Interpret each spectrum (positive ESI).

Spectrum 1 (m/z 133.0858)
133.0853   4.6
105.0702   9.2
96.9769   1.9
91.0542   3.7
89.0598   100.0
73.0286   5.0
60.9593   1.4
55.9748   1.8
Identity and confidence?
Ion formula C6H13O3+; adduct and structure open. May be an in-source fragment. Confidence 1.00. Eluted at 3.0 min.
Fragment ions: 73.0286: C3H5O2+ (loss of C3H8O); 89.0598: C4H9O2+ (loss of C2H4O); 133.0853: precursor

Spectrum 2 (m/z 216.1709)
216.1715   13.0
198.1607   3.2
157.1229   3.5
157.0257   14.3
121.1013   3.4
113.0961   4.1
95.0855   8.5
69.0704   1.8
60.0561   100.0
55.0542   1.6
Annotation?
Tentative composition C10H22N3O2+. Confidence 0.75. Eluted at 2.5 min.
Fragment ions: 95.0855: C7H11+ (loss of C3H11N3O2); 113.0961: C7H13O+ (loss of C3H9N3O); 216.1715: precursor

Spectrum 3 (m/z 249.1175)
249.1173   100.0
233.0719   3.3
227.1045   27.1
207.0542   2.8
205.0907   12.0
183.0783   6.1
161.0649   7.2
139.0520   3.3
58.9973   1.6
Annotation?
Unknown. Eluted at 2.8 min.

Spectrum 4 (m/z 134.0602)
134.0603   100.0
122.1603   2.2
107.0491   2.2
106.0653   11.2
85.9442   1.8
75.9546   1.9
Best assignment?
Ion C8H8NO+, likely [M+H]+ of C8H7NO; structure open. Confidence 0.94. Eluted at 2.7 min.
Possible structures for C8H7NO [M+H]+ (probability): 2-Oxindole, O=C1Cc2ccccc2N1: 38%; 4,5-dihydroindol-2-one, O=C1C=C2CCC=CC2=N1: 3%; none of these: 59%
Fragment ions: 106.0653: C7H8N+ (loss of CO); 107.0491: C7H7O+ (loss of HCN); 134.0603: precursor

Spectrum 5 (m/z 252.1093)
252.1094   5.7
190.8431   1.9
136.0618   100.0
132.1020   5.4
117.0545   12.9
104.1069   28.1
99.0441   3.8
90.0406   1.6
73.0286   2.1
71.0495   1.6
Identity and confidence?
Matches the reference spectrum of Deoxyadenosine. Formula C10H13N5O3, ion [M+H]+, structure C1(n2cnc3c(N)ncnc32)CC(O)C(CO)O1. Eluted at 0.4 min.
Fragment ions: 71.0495: C4H7O+ (loss of C6H7N5O2); 73.0286: C3H5O2+ (loss of C7H9N5O); 99.0441: C5H7O2+ (loss of C5H7N5O); 117.0545: C5H9O3+ (piece *C1CC(O)C(CO)O1); 136.0618: C5H6N5+ protonated adenine; 252.1094: precursor

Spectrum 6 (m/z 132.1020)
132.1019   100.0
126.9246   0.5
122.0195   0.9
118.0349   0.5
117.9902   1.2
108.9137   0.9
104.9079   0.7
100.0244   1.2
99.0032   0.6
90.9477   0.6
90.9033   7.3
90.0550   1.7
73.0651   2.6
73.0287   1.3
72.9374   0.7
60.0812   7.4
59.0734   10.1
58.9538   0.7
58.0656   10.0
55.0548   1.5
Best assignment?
Ion formula C6H14NO2+; adduct and structure open. Confidence 1.00. Eluted at 0.3 min.
Fragment ions: 55.0548: C4H7+ (loss of C2H7NO2); 58.0656: C3H8N+ (loss of C3H6O2); 60.0812: C3H10N+ (loss of C3H4O2); 73.0287: C3H5O2+ (loss of C3H9N); 73.0651: C4H9O+ (loss of C2H5NO); 90.0550: C3H8NO2+ (loss of C3H6); 132.1019: precursor

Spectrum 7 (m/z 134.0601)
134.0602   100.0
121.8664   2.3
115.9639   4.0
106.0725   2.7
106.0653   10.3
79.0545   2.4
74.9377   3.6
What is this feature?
Ion formula C8H8NO+; adduct and structure open. Confidence 0.99. Eluted at 1.9 min.
Fragment ions: 79.0545: C6H7+ (loss of C2HNO); 106.0653: C7H8N+ (loss of CO); 134.0602: precursor

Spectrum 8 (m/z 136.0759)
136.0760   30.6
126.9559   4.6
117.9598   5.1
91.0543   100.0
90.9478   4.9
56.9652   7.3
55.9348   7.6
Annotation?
Ion formula C8H10NO+; adduct and structure open. Confidence 0.99. Eluted at 1.7 min.
Fragment ions: 91.0543: C7H7+ (loss of CH3NO); 136.0760: precursor

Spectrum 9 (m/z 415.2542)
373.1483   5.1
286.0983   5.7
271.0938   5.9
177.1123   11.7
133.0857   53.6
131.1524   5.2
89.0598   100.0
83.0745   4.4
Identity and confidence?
C18H38O10, seen as [M+H]+; assigned to Nonaethylene glycol, OCCOCCOCCOCCOCCOCCOCCOCCOCCO. Confidence 0.91. Eluted at 2.7 min.
Possible structures for C18H38O10 [M+H]+ (probability): Nonaethylene glycol, OCCOCCOCCOCCOCCOCCOCCOCCOCCO: 91%; none of these: 9%
Fragment ions: 89.0598: C4H9O2+ (piece *CCOCCO); 133.0857: C6H13O3+ (piece *CCOCCOCCO); 177.1123: C8H17O4+ (piece *CCOCCOCCOCCO)

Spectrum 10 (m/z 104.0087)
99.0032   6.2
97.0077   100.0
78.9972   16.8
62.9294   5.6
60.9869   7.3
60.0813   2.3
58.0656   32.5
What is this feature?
No annotation. Eluted at 2.7 min.

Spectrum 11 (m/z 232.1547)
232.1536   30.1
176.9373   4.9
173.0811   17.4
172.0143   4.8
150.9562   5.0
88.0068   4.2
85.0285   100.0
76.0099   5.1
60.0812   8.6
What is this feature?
acylcarnitine; CAR 4:0; C11H21NO4; [M+H]+. Eluted at 0.7 min.
Fragment ions: 60.0812: C3H10N+ (loss of C8H12O4); 85.0285: C4H5O2+ (loss of C7H17NO2); 173.0811: C8H13O4+ (loss of C3H9N); 232.1536: precursor

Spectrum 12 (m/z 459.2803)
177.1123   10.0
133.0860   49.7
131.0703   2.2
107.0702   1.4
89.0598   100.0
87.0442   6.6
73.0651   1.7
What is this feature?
C20H42O11, seen as [M+H]+; assigned to decaethylene glycol, OCCOCCOCCOCCOCCOCCOCCOCCOCCOCCO. Confidence 0.92. Eluted at 2.8 min.
Possible structures for C20H42O11 [M+H]+ (probability): decaethylene glycol, OCCOCCOCCOCCOCCOCCOCCOCCOCCOCCO: 92%; none of these: 8%
Fragment ions: 87.0442: C4H7O2+; 89.0598: C4H9O2+ (piece *CCOCCO); 133.0860: C6H13O3+ (piece *CCOCCOCCO); 177.1123: C8H17O4+ (piece *CCOCCOCCOCCO)

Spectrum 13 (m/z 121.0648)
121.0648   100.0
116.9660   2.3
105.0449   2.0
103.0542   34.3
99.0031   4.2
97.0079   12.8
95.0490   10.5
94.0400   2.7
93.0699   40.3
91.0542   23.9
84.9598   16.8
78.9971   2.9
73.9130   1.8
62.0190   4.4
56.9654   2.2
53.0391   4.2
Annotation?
Ion formula C8H9O+; adduct and structure open. May be an in-source fragment. Confidence 1.00. Eluted at 0.4 min.
Fragment ions: 53.0391: C4H5+ (loss of C4H4O); 91.0542: C7H7+ (loss of CH2O); 93.0699: C7H9+ (loss of CO); 95.0490: C6H7O+ (loss of C2H2); 103.0542: C8H7+ (loss of H2O); 121.0648: precursor

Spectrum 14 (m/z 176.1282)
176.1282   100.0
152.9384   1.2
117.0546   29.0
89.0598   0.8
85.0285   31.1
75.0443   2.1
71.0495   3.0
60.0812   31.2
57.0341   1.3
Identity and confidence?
Ion formula C8H18NO3+; adduct and structure open. Confidence 1.00. Eluted at 0.3 min.
Fragment ions: 57.0341: C3H5O+ (loss of C5H13NO2); 60.0812: C3H10N+ (loss of C5H8O3); 71.0495: C4H7O+ (loss of C4H11NO2); 75.0443: C3H7O2+ (loss of C5H11NO); 85.0285: C4H5O2+ (loss of C4H13NO); 117.0546: C5H9O3+ (loss of C3H9N); 176.1282: precursor

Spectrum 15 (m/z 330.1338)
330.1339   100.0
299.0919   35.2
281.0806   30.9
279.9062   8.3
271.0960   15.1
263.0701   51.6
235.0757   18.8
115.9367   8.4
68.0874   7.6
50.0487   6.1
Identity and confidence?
Ion formula C18H20NO5+; adduct and structure open. Confidence 1.00. Eluted at 1.7 min.
Fragment ions: 235.0757: C16H11O2+ (loss of C2H9NO3); 263.0701: C17H11O3+ (loss of CH9NO2); 271.0960: C16H15O4+ (loss of C2H5NO); 281.0806: C17H13O4+ (loss of CH7NO); 299.0919: C17H15O5+ (loss of CH5N); 330.1339: precursor

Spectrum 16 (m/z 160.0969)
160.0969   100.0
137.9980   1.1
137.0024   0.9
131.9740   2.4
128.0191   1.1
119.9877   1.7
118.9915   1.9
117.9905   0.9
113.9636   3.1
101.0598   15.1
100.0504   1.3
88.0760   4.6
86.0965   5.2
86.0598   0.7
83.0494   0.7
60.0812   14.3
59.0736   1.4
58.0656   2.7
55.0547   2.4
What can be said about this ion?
Ion formula C7H14NO3+; adduct and structure open. Confidence 0.99. Eluted at 0.3 min.
Possible structures (probability): (2-acetyloxy-2-oxoethyl)-trimethylazanium, CC(=O)OC(=O)C[N+](C)(C)C as [M]+: 8%; C2:0 N-Acyl 5-aminovaleric acid, CC(=O)NCCCCC(=O)O as [M+H]+: 5%; C[N+](C)(C)CC(O)C(=O)C=O as [M]+ (in silico): 5%; C[N+](C)(C)CC(=O)OCC=O as [M]+ (in silico): 5%; none of these: 77%
Fragment ions: 55.0547: C4H7+ (loss of C3H7NO3); 58.0656: C3H8N+ (loss of C4H6O3); 60.0812: C3H10N+ (loss of C4H4O3); 83.0494: C5H7O+ (loss of C2H7NO2); 86.0598: C4H8NO+ (loss of C3H6O2); 86.0965: C5H12N+ (loss of C2H2O3); 88.0760: C4H10NO+ (loss of C3H4O2); 101.0598: C5H9O2+ (loss of C2H5NO); 160.0969: precursor

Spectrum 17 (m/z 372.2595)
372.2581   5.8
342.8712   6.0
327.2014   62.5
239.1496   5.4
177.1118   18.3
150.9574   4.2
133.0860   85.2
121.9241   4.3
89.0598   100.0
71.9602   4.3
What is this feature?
Ion C16H38NO8+, likely [M+NH4]+ of C16H34O8; structure open. Class: Organooxygen compounds. Confidence 0.94. Eluted at 2.3 min.
Possible structures for C16H34O8 [M+NH4]+ (probability): CCOCCOCCOCCOCCOCCOCCOCCO: 20%; none of these: 80%
Fragment ions: 89.0598: C4H9O2+; 133.0860: C6H13O3+; 177.1118: C8H17O4+ (loss of C8H21NO4); 239.1496: C10H23O6+ (loss of C6H15NO2); 327.2014: C14H31O8+ (loss of C2H7N); 372.2581: precursor

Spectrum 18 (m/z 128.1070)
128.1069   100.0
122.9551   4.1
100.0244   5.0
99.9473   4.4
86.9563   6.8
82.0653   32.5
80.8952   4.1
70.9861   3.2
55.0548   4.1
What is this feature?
Ion C7H14NO+, likely [M+H]+ of C7H13NO; structure open. Confidence 0.95. Eluted at 2.3 min.
Fragment ions: 55.0548: C4H7+ (loss of C3H7NO); 82.0653: C5H8N+ (loss of C2H6O); 128.1069: precursor

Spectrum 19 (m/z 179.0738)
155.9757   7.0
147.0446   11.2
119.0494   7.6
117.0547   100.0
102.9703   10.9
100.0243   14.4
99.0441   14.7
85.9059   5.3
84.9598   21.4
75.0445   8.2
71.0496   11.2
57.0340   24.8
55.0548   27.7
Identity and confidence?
C7H15O3S, seen as [M]+; assigned to (4-carboxy-3-hydroxybutyl)-dimethylsulfanium, C[S+](C)CCC(O)CC(=O)O. Class: Hydroxy acids and derivatives. Confidence 0.95. Eluted at 0.4 min.
Possible structures for C7H15O3S [M]+ (probability): (4-carboxy-3-hydroxybutyl)-dimethylsulfanium, C[S+](C)CCC(O)CC(=O)O: 95%; none of these: 5%
Fragment ions: 55.0548: C4H7+ (loss of C3H8O3S); 57.0340: C3H5O+ (loss of C4H10O2S); 71.0496: C4H7O+ (loss of C3H8O2S); 75.0445: C3H7O2+ (loss of C4H8OS); 99.0441: C5H7O2+ (loss of C2H8OS); 117.0547: C5H9O3+ (piece *CCC(O)CC(=O)O)

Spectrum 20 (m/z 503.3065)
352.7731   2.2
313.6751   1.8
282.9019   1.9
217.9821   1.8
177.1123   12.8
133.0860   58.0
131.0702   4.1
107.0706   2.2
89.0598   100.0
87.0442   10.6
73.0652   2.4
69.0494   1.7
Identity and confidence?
undecaethylene glycol, C22H46O12, [M+H]+, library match (level 2). SMILES OCCOCCOCCOCCOCCOCCOCCOCCOCCOCCOCCO. Eluted at 2.9 min.
Fragment ions: 87.0442: C4H7O2+; 89.0598: C4H9O2+ (piece *CCOCCO); 107.0706: C4H11O3+ (piece *OCCOCCO); 131.0702: C6H11O3+; 133.0860: C6H13O3+ (piece *CCOCCOCCO); 177.1123: C8H17O4+ (piece *CCOCCOCCOCCO)

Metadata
MS platform: Q Exactive
Run type: pooled QC
Method: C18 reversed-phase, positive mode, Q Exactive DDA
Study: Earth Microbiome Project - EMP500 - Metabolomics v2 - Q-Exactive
